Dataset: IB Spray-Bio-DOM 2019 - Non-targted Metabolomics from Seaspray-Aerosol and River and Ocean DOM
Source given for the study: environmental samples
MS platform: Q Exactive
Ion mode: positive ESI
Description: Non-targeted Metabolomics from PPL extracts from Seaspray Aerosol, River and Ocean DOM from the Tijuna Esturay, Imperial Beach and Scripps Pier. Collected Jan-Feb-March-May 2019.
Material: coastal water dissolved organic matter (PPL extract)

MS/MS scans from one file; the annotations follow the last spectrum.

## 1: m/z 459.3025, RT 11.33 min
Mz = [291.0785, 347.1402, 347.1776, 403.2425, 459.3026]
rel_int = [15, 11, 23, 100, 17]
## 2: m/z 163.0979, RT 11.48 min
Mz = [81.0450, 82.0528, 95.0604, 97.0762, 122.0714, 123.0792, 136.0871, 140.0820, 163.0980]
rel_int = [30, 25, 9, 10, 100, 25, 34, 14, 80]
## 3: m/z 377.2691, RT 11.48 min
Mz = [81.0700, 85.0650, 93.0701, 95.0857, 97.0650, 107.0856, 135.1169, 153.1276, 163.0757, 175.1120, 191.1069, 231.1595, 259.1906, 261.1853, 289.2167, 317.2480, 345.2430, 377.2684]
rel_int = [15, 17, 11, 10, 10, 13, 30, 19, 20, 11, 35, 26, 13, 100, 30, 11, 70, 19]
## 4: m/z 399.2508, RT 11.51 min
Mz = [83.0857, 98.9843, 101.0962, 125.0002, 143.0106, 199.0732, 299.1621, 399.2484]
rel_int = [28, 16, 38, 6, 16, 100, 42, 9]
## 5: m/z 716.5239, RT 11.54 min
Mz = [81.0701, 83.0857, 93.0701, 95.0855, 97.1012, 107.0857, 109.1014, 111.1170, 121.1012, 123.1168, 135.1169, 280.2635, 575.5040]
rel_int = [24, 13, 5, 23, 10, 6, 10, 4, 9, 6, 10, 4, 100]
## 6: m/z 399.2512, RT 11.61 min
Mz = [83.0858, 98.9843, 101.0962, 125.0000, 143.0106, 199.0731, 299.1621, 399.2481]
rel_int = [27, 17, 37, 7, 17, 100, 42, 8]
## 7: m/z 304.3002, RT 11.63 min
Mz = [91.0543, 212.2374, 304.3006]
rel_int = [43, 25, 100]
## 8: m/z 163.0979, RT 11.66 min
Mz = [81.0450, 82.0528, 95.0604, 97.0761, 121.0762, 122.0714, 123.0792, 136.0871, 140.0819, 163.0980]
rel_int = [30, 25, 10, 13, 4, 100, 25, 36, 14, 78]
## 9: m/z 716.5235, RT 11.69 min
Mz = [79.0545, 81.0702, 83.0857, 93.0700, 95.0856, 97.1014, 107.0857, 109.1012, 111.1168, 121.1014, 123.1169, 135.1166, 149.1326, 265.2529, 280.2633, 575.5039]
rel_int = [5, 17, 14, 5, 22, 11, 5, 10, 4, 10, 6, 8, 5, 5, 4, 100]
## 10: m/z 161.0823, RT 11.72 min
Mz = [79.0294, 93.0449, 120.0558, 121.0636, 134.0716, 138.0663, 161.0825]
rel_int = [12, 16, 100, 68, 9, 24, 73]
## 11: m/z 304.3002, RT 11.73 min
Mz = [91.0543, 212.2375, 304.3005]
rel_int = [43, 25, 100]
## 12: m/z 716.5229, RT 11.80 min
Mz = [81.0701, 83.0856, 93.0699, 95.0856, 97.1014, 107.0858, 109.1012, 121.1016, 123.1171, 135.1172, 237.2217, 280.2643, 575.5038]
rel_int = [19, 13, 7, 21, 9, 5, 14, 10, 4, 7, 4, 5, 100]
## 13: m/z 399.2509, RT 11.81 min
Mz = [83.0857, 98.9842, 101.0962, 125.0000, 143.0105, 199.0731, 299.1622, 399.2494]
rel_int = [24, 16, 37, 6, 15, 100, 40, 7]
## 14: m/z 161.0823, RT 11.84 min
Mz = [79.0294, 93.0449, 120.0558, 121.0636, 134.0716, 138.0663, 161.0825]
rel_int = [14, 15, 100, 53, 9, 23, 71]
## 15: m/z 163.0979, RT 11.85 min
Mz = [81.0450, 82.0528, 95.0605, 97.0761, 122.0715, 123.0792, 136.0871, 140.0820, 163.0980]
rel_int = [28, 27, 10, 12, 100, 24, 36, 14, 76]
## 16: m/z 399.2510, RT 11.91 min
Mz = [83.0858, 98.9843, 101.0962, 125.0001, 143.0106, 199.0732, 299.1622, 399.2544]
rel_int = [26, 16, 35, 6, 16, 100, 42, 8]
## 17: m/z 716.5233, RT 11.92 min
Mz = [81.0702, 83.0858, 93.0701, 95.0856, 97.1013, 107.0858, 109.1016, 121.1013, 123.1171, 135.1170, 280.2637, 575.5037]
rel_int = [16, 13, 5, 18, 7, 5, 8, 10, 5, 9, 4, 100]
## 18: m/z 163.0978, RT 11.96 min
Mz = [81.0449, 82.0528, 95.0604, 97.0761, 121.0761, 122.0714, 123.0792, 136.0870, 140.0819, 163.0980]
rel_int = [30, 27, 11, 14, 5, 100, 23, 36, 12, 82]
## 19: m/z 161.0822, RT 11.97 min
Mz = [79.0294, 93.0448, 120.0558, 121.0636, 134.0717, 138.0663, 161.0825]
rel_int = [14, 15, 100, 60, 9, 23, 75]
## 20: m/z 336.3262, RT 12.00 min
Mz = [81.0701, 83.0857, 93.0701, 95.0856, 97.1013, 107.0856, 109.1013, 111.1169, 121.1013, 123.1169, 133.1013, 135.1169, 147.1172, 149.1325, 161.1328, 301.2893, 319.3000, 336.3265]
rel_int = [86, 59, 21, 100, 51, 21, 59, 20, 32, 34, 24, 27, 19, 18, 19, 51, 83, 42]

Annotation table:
1 (459.3025): No annotation.
2 (163.0979): The ion is C8H11N4+. Confidence 1.00.
3 (377.2691): The ion is C23H37O4+.
4 (399.2508): Neutral formula C18H39O7P ([M+H]+); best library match Tri(butoxyethyl)phosphate, SMILES CCCCOCCOP(=O)(OCCOCCCC)OCCOCCCC. Class: Organic acids and derivatives / Organic phosphoric acids and derivatives.
5 (716.5239): PE 34:2, C39H74NO8P, [M+H]+; phosphatidylethanolamine by its class-specific fragments.
6 (399.2512): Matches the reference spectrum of Tri(butoxyethyl)phosphate. Formula C18H39O7P, ion [M+H]+, structure CCCCOCCOP(=O)(OCCOCCCC)OCCOCCCC. (Organic phosphoric acids and derivatives)
7 (304.3002): Likely formula C21H38N ([M]+, ion C21H38N+). Likely class: Benzene and substituted derivatives. Confidence 0.87.
Candidates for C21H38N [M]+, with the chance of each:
- Benzododecinium, CCCCCCCCCCCC[N+](C)(C)Cc1ccccc1 0.30
- benzyl-dodecan-2-yl-dimethylazanium, CCCCCCCCCCC(C)[N+](C)(C)Cc1ccccc1 0.05
- something else 0.65
8 (163.0979): The ion is C8H11N4+. Confidence 1.00.
9 (716.5235): Level 3: PE 34:2 | C39H74NO8P | [M+H]+.
10 (161.0823): The ion is C8H9N4+.
11 (304.3002): The ion is C21H38N+. Likely class: Benzene and substituted derivatives. Confidence 1.00.
12 (716.5229): phosphatidylethanolamine; PE 34:2; C39H74NO8P; [M+H]+.
13 (399.2509): Tri(butoxyethyl)phosphate, C18H39O7P, [M+H]+, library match (level 2). SMILES CCCCOCCOP(=O)(OCCOCCCC)OCCOCCCC. Compound class: Organic acids and derivatives > Organic phosphoric acids and derivatives.
14 (161.0823): The ion is C8H9N4+.
15 (163.0979): The ion is C8H11N4+. Confidence 1.00.
16 (399.2510): C18H39O7P, seen as [M+H]+. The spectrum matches Tri(butoxyethyl)phosphate, CCCCOCCOP(=O)(OCCOCCCC)OCCOCCCC (MSI level 2). Class: Organic phosphoric acids and derivatives.
17 (716.5233): [M+H]+ of PE 34:2, C39H74NO8P (rule-based lipid annotation).
18 (163.0978): The ion is C8H11N4+. Confidence 1.00.
19 (161.0822): The ion is C8H9N4+.
20 (336.3262): The ion is C22H42NO+. Confidence 0.99.
